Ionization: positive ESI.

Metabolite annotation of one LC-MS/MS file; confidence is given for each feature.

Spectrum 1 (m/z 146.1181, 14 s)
60.0823 = 24, 69.0719 = 23, 86.0969 = 317 C5H12N+ loss of C2H4O2, 87.0450 = 999 C4H7O2+ loss of C3H9N, 87.0995 = 27, 88.0480 = 45, 128.1082 = 37, 146.1181 = 393 precursor
Which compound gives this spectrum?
The ion is C7H16NO2+.

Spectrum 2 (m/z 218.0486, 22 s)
93.0587 = 24, 110.0611 = 72 C6H8NO+, 120.0456 = 20, 121.0526 = 216 C7H7NO+•, 122.0602 = 126 C7H8NO+ loss of CH4O3S, 138.0555 = 225 C7H8NO2+ loss of CH4O2S, 139.0611 = 23, 202.0166 = 21, 203.0251 = 999 C7H9NO4S+•, 204.0269 = 52, 205.0223 = 38, 218.0488 = 98 precursor
Identity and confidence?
Likely formula C8H11NO4S ([M+H]+, ion C8H12NO4S+).
Structure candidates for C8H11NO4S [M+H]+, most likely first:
  4-amino-5-methoxy-2-methylbenzenesulfonic acid, COc1cc(S(=O)(=O)O)c(C)cc1N: 0.28
  4-methoxy-3-(methylamino)benzenesulfonic acid, CNc1cc(S(=O)(=O)O)ccc1OC: 0.08
  not listed: 0.64

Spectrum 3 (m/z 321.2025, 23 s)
84.0814 = 394 C5H10N+, 86.0984 = 96, 98.0964 = 50 C6H12N+, 132.0802 = 54, 140.1076 = 135 C8H14NO+, 142.1223 = 146 C8H16NO+, 148.1107 = 40, 149.0103 = 43, 159.1505 = 160 C8H19N2O+, 164.1071 = 199 C10H14NO+, 176.1074 = 196 C11H14NO+, 181.1363 = 57, 194.1166 = 123, 237.1597 = 999 C13H21N2O2+ loss of CH8O4, 238.1650 = 97, 249.1583 = 89, 267.1694 = 161, 285.1803 = 62
Annotation?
Likely formula C14H28N2O6 ([M+H]+, ion C14H29N2O6+).
Structure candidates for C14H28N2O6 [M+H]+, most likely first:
  CCC(=O)NCCCCCNCC(=O)C(O)C(O)C(O)CO (in silico): 0.20
  not listed: 0.80

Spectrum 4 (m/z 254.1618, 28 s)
70.0663 = 33, 98.0610 = 92 C5H8NO+, 122.0979 = 30, 125.0716 = 220 C6H9N2O+, 154.0737 = 24, 167.1184 = 320 C9H15N2O+ loss of C2H5N3O, 168.1211 = 35, 194.1289 = 54 C10H16N3O+ loss of CH4N2O, 195.1134 = 999 C10H15N2O2+ loss of CH5N3, 196.1167 = 102, 254.1620 = 93 precursor
Annotation?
The ion is C11H20N5O2+. Likely class: Carboxylic acids and derivatives.

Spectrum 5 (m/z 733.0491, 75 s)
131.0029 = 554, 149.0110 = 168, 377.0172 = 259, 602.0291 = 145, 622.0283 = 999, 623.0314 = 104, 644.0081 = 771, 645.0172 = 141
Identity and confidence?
No confident match or formula.

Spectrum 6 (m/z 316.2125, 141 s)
81.0707 = 142 C6H9+, 84.0815 = 83 C5H10N+, 95.0843 = 24, 102.0921 = 999 C5H12NO+, 103.0956 = 55, 115.0395 = 80 C5H7O3+, 123.1171 = 337 C9H15+, 124.1200 = 20, 128.1076 = 111 C7H14NO+, 184.1703 = 32, 316.2125 = 165 precursor
What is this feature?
Likely formula C16H29NO5 ([M+H]+, ion C16H30NO5+).
Structure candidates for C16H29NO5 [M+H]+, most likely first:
  COC(=O)CCC(=O)OCCN1C(C)(C)CC(O)CC1(C)C: 0.11
  CC1(C)CC(OC(=O)CCCC(=O)O)CC(C)(C)N1CCO (in silico): 0.03
  COC(=O)CCC(=O)OC1CC(C)(C)N(CCO)C(C)(C)C1 (in silico): 0.03
  not listed: 0.83

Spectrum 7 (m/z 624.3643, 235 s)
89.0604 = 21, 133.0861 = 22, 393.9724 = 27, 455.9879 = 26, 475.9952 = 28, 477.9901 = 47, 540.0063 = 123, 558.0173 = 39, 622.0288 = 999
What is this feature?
Unknown.

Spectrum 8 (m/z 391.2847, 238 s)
133.1013 = 103 C10H13+, 145.1016 = 587 C11H13+, 147.1175 = 193 C11H15+, 149.1329 = 225 C11H17+, 159.1175 = 161 C12H15+, 161.1327 = 110 C12H17+, 185.1339 = 102 C14H17+, 199.1490 = 236 C15H19+, 201.1644 = 174 C15H21+, 213.1648 = 180 C16H21+, 215.1802 = 220 C16H23+, 227.1809 = 160 C17H23+, 309.2578 = 999 C23H33+ loss of CH6O4, 310.2609 = 207, 319.2431 = 119 C24H31+ loss of H8O4, 337.2538 = 220 C24H33O+ loss of 3 H2O, 355.2638 = 501 C24H35O2+ loss of 2 H2O, 356.2675 = 148
What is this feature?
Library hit: 12-Ketolithocholic acid; C24H38O4; [M+H]+; CC(CCC(=O)O)C1CCC2C3CCC4CC(O)CCC4(C)C3CC(=O)C12C.

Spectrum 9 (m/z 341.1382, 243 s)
129.0701 = 114 C10H9+, 151.0397 = 565 C8H7O3+, 157.0650 = 149 C11H9O+, 174.0679 = 140 C11H10O2+•, 189.0916 = 486 C12H13O2+, 217.0862 = 423 C13H13O3+, 218.0925 = 138, 281.1177 = 156 C18H17O3+ loss of C2H4O2, 282.0893 = 178 C17H14O4+•, 283.0959 = 160, 284.1025 = 98, 297.1122 = 999 C18H17O4+ loss of C2H4O, 298.1172 = 369, 309.1132 = 99 C19H17O4+ loss of CH4O, 310.1200 = 148 C19H18O4+•, 325.1075 = 611 C19H17O5+ loss of CH4, 326.1125 = 329, 341.1358 = 370 precursor
Best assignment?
Level 3: C20H20O5 | [M+H]+ | alpha-guaiaconic acid or isomer | COc1cc(-c2oc(-c3ccc(O)c(OC)c3)c(C)c2C)ccc1O

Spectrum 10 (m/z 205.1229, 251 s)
103.0547 = 218 C8H7+, 105.0705 = 227 C8H9+, 115.0547 = 138 C9H7+ loss of C4H10O2, 117.0704 = 188 C9H9+ loss of C4H8O2, 129.0697 = 189 C10H9+ loss of C3H8O2, 130.0782 = 458 C10H10+•, 131.0499 = 392 C9H7O+ loss of C4H10O, 131.0845 = 137, 144.0576 = 196 C10H8O+•, 145.0650 = 349 C10H9O+ loss of C3H8O, 145.1015 = 999 C11H13+ loss of C2H4O2, 158.0723 = 400, 159.0789 = 131, 161.0602 = 374 C10H9O2+ loss of C3H8, 173.0970 = 551 C12H13O+ loss of CH4O, 175.0745 = 145, 176.0839 = 258 C11H12O2+•, 205.1228 = 170 precursor
What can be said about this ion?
The ion is C13H17O2+.

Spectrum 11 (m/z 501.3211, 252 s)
119.0848 = 39, 145.1020 = 26 C11H13+, 159.1161 = 35, 173.1333 = 46 C13H17+, 175.1490 = 60 C13H19+, 199.1499 = 31 C15H19+, 217.1581 = 40, 219.1389 = 38 C14H19O2+, 229.1215 = 30, 247.1347 = 58 C15H19O3+, 265.1445 = 74 C15H21O4+, 299.2033 = 30 C20H27O2+, 419.2967 = 35 C29H39O2+ loss of CH6O4, 437.3062 = 136 C29H41O3+ loss of CH2O2 + H2O, 438.3098 = 55, 455.3163 = 93 C29H43O4+ loss of CH2O2, 456.3175 = 47, 501.3218 = 999 precursor
Which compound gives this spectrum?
Likely formula C30H44O6 ([M+H]+, ion C30H45O6+). Likely class: Prenol lipids.

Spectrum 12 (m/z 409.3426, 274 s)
84.0816 = 999 C5H10N+, 95.0846 = 51, 129.1014 = 40, 130.0869 = 527 C6H12NO2+, 131.0893 = 39, 147.1136 = 231 C6H15N2O2+, 148.1171 = 37, 194.9701 = 28, 346.3076 = 114, 347.3109 = 37, 409.3406 = 156 precursor
What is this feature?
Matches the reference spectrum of FA 18:2 amide of lysine: C24H44N2O3, ion [M+H]+.

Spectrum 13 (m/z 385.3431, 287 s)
84.0815 = 999 C5H10N+, 85.0846 = 43, 107.0860 = 21, 109.1015 = 27 C8H13+, 112.0748 = 23, 129.1024 = 56 C6H13N2O+, 130.0867 = 539 C6H12NO2+, 147.1128 = 175 C6H15N2O2+, 322.3108 = 67 C21H40NO+ loss of CH5NO2, 385.3445 = 132 precursor
What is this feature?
[M+H]+, C22H44N2O3, CCCCCCCCCCCCCCCC(=O)NC(CCCCN)C(=O)O, Lys-C16:0 [level 2] Branching and double-bond position are not determined by this spectrum.

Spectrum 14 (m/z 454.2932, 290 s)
85.0999 = 21, 95.0851 = 33, 98.9860 = 46, 109.1026 = 67 C8H13+, 123.1167 = 51 C9H15+, 124.0182 = 26, 142.0268 = 23, 155.0107 = 62 C3H8O5P+, 173.0207 = 39, 216.0659 = 20, 239.2385 = 23, 282.2802 = 171 C18H36NO+, 283.2841 = 39, 313.2751 = 999 C19H37O3+, 314.2785 = 204, 315.2781 = 39
Identity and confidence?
Lipid: LPE 16:0 (C21H44NO7P, [M+H]+).

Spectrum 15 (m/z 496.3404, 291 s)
86.0972 = 48 C5H12N+, 104.1079 = 229 C5H14NO+, 125.0003 = 64 C2H6O4P+, 184.0739 = 999 C5H15NO4P+, 185.0771 = 67, 258.1115 = 22, 313.2749 = 41 C19H37O3+, 478.3301 = 47 C24H49NO6P+ loss of H2O, 496.3403 = 149 precursor
Which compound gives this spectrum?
LPC 16:0, C24H50NO7P, [M+H]+; lysophosphatidylcholine by its class-specific fragments.

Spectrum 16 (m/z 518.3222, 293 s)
86.0975 = 23, 104.1072 = 306 C5H14NO+, 133.0877 = 33, 146.9825 = 130 C2H5NaO4P+, 162.1112 = 21, 166.0883 = 25, 184.0687 = 24, 221.0166 = 20, 313.2739 = 210 C19H37O3+, 314.2777 = 63, 437.1322 = 27, 459.2485 = 999 C21H41NaO7P+ loss of C3H9N, 460.2530 = 347, 461.2625 = 52, 516.2852 = 23, 516.3389 = 23, 518.3197 = 123 precursor
What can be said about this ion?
[M+Na]+ of LPC 16:0, C24H50NO7P.

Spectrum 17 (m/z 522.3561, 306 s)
80.0555 = 66, 86.0951 = 92, 89.0588 = 91, 104.1082 = 189 C5H14NO+, 124.0748 = 53, 184.0733 = 999 C5H15NO4P+, 185.0766 = 61, 233.1893 = 74, 465.2803 = 48, 504.3515 = 81, 522.3510 = 101
Which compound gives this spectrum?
Level 3: LPC 18:1 | C26H52NO7P | [M+H]+.

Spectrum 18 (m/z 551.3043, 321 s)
89.0603 = 64, 133.0860 = 67, 144.0763 = 48, 175.1500 = 48, 177.1132 = 42, 177.1651 = 50 C13H21+, 189.1649 = 115 C14H21+, 217.1615 = 62, 235.1696 = 67 C15H23O2+, 263.1629 = 53, 315.1271 = 38 C15H23O5S+, 317.2125 = 116 C20H29O3+, 318.2172 = 40, 407.3372 = 65, 453.3371 = 151 C30H45O3+ loss of H2O4S, 471.3483 = 65 C30H47O4+ loss of SO3, 472.3527 = 39, 551.3038 = 999 precursor
What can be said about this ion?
Likely formula C30H46O7S ([M+H]+, ion C30H47O7S+).
Structure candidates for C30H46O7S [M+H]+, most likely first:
  CC1(C(=O)O)CCC2(C)CCC3(C)C(=CC(=O)C4C5(C)CCC(OS(=O)(=O)O)C(C)(C)C5CCC43C)C2C1 (in silico): 0.20
  not listed: 0.80

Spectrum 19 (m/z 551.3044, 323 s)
121.1032 = 28, 135.1173 = 81 C10H15+, 149.0972 = 51 C10H13O+, 161.1318 = 31, 175.1487 = 61 C13H19+, 177.1649 = 52 C13H21+, 189.1653 = 122 C14H21+, 217.1605 = 98 C15H21O+, 235.1709 = 55 C15H23O2+, 263.1638 = 60, 315.1270 = 33 C15H23O5S+, 317.2128 = 112 C20H29O3+, 318.2188 = 32, 407.3309 = 52 C29H43O+, 453.3368 = 150 C30H45O3+ loss of H2O4S, 454.3392 = 41, 471.3474 = 75 C30H47O4+ loss of SO3, 551.3043 = 999 precursor
Which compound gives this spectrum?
Likely formula C30H46O7S ([M+H]+, ion C30H47O7S+).
Structure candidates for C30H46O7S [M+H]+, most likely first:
  CC1(C(=O)O)CCC2(C)CCC3(C)C(=CC(=O)C4C5(C)CCC(OS(=O)(=O)O)C(C)(C)C5CCC43C)C2C1 (in silico): 0.20
  not listed: 0.80

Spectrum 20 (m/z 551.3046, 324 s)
135.1177 = 55 C10H15+, 149.0963 = 46 C10H13O+, 173.1336 = 35 C13H17+, 175.1482 = 47 C13H19+, 177.1651 = 39 C13H21+, 189.1643 = 126 C14H21+, 217.1594 = 86 C15H21O+, 235.1691 = 74 C15H23O2+, 263.1654 = 61 C16H23O3+, 271.2064 = 50 C19H27O+, 315.1277 = 33 C15H23O5S+, 317.2120 = 92 C20H29O3+, 407.3313 = 50 C29H43O+, 453.3367 = 124 C30H45O3+ loss of H2O4S, 454.3394 = 53, 471.3499 = 78 C30H47O4+ loss of SO3, 472.3495 = 33, 551.3044 = 999 precursor
Annotation?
Likely formula C30H46O7S ([M+H]+, ion C30H47O7S+).
Structure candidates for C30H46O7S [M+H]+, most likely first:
  CC1(C(=O)O)CCC2(C)CCC3(C)C(=CC(=O)C4C5(C)CCC(OS(=O)(=O)O)C(C)(C)C5CCC43C)C2C1 (in silico): 0.20
  not listed: 0.80

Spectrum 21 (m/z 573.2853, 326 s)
89.0603 = 134, 102.0679 = 56, 124.0810 = 79, 133.0862 = 215, 144.0763 = 72, 166.0900 = 85, 177.1134 = 74, 221.1390 = 74, 254.1407 = 50, 453.3373 = 237 C28H46NaO3+, 454.3378 = 70, 475.3178 = 999 C30H44NaO3+ loss of H2O4S, 476.3205 = 343, 477.3256 = 89, 493.3309 = 398 C30H46NaO4+ loss of SO3, 494.3318 = 150, 495.3329 = 79, 525.2829 = 58 C29H42NaO7+ loss of CH4S
Which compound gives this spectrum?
Likely formula C30H46O7S ([M+Na]+, ion C30H46NaO7S+). This ion alone may not settle the call.

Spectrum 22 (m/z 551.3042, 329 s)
121.1014 = 31 C9H13+, 135.1180 = 52 C10H15+, 149.0970 = 44 C10H13O+, 161.1334 = 36 C12H17+, 175.1491 = 47 C13H19+, 177.1644 = 37 C13H21+, 189.1647 = 108 C14H21+, 217.1597 = 69 C15H21O+, 235.1699 = 73 C15H23O2+, 263.1655 = 63 C16H23O3+, 271.2070 = 35 C19H27O+, 315.1273 = 29 C15H23O5S+, 317.2119 = 107 C20H29O3+, 407.3312 = 56 C29H43O+, 453.3368 = 118 C30H45O3+ loss of H2O4S, 454.3410 = 44, 471.3468 = 69 C30H47O4+ loss of SO3, 551.3039 = 999 precursor
Best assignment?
Likely formula C30H46O7S ([M+H]+, ion C30H47O7S+). Likely class: Prenol lipids.
Structure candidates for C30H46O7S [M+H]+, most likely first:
  CC1(C(=O)O)CCC2(C)CCC3(C)C(=CC(=O)C4C5(C)CCC(OS(=O)(=O)O)C(C)(C)C5CCC43C)C2C1 (in silico): 0.20
  not listed: 0.80

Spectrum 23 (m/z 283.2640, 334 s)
69.0709 = 375 C5H9+, 79.0550 = 362 C6H7+, 81.0709 = 503 C6H9+, 83.0866 = 614 C6H11+, 93.0706 = 911 C7H9+, 95.0862 = 632 C7H11+, 97.0653 = 520 C6H9O+, 97.1024 = 460 C7H13+, 107.0859 = 999 C8H11+, 109.1013 = 403 C8H13+, 111.0810 = 271 C7H11O+, 121.1018 = 846 C9H13+, 125.0966 = 311 C8H13O+, 135.1174 = 980 C10H15+, 139.1127 = 317 C9H15O+, 149.1334 = 586 C11H17+, 153.1283 = 217 C10H17O+, 163.1484 = 328
Annotation?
The ion is C18H35O2+. Likely class: Fatty Acyls.

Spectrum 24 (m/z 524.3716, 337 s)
86.0975 = 22, 104.1073 = 203 C5H14NO+, 125.0006 = 76 C2H6O4P+, 184.0737 = 999 C5H15NO4P+, 185.0776 = 49, 258.1097 = 29, 341.3059 = 45 C21H41O3+, 506.3613 = 43 C26H53NO6P+ loss of H2O, 524.3724 = 138 precursor
Identity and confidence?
lysophosphatidylcholine; LPC 18:0; C26H54NO7P; [M+H]+.

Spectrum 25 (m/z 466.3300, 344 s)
84.0828 = 21, 95.0855 = 40 C7H11+, 155.0122 = 53, 165.0889 = 57, 166.0942 = 25, 294.3160 = 999 C20H40N+, 295.3192 = 315, 312.3263 = 216 C20H42NO+, 313.3318 = 63, 337.2059 = 23, 392.2928 = 78 C20H43NO4P+ loss of C3H6O2, 393.2922 = 23, 448.3185 = 71 C23H47NO5P+ loss of H2O, 449.3119 = 21, 466.3258 = 77 precursor
Annotation?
Likely formula C23H48NO6P ([M+H]+, ion C23H49NO6P+). Likely class: Glycerophospholipids.
Structure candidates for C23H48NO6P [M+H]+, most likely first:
  CCCCCCCCC=CCCCCCCCCNCCOP(=O)(O)OCC(O)CO (in silico): 0.09
  not listed: 0.91

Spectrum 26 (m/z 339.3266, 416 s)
81.0702 = 544 C6H9+, 83.0860 = 542 C6H11+, 93.0703 = 610 C7H9+, 95.0861 = 485 C7H11+, 97.0658 = 370 C6H9O+, 97.1016 = 713 C7H13+, 107.0859 = 622 C8H11+, 109.1019 = 657 C8H13+, 111.0810 = 445 C7H11O+, 121.1024 = 999 C9H13+, 125.0951 = 308, 135.1174 = 807 C10H15+, 139.1114 = 357 C9H15O+, 149.1330 = 828 C11H17+, 153.1280 = 264 C10H17O+, 163.1497 = 488 C12H19+, 177.1648 = 404 C13H21+, 303.3038 = 258
Identity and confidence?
Likely formula C22H42O2 ([M+H]+, ion C22H43O2+).

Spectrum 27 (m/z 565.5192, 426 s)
81.0704 = 145 C6H9+, 93.0702 = 145 C7H9+, 95.0854 = 157 C7H11+, 97.1020 = 249 C7H13+, 109.1027 = 172, 111.1167 = 162 C8H15+, 121.1024 = 314 C9H13+, 123.1174 = 184 C9H15+, 135.1175 = 321 C10H15+, 142.9390 = 660, 149.1316 = 351, 153.1269 = 131, 163.1494 = 256 C12H19+, 177.1642 = 155 C13H21+, 184.1705 = 135, 247.2423 = 593 C18H31+, 265.2527 = 999 C18H33O+, 266.2561 = 283
What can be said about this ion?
The ion is C36H69O4+.

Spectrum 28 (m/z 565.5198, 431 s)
95.0857 = 114 C7H11+, 109.1017 = 159 C8H13+, 121.1027 = 195, 123.1174 = 118 C9H15+, 125.0968 = 114 C8H13O+, 135.1176 = 297 C10H15+, 139.1131 = 132 C9H15O+, 142.9405 = 140, 149.1332 = 304 C11H17+, 163.1488 = 235 C12H19+, 167.1437 = 118 C11H19O+, 177.1641 = 130 C13H21+, 191.1822 = 143, 247.2426 = 464 C18H31+, 265.2528 = 999 C18H33O+, 266.2587 = 197, 283.2647 = 124 C18H35O2+, 529.4979 = 169 C36H65O2+ loss of 2 H2O
What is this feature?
The ion is C36H69O4+. Likely class: Fatty Acyls.

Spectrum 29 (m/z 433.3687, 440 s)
123.0809 = 33, 150.0672 = 20, 151.0760 = 999 C9H11O2+, 152.0798 = 101, 177.0904 = 23, 191.1070 = 123 C12H15O2+, 192.1103 = 32, 205.1232 = 53 C13H17O2+
Annotation?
Likely formula C28H48O3 ([M+H]+, ion C28H49O3+).
Structure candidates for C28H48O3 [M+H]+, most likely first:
  13'-Hydroxy-gamma-tocopherol, Cc1c(O)cc2c(c1C)OC(C)(CCCC(C)CCCC(C)CCCC(C)CO)CC2: 0.30
  Cc1cc(O)c(C)c2c1OC(C)(CCCC(C)CCCC(C)CCCC(C)CO)CC2 (in silico): 0.04
  not listed: 0.66
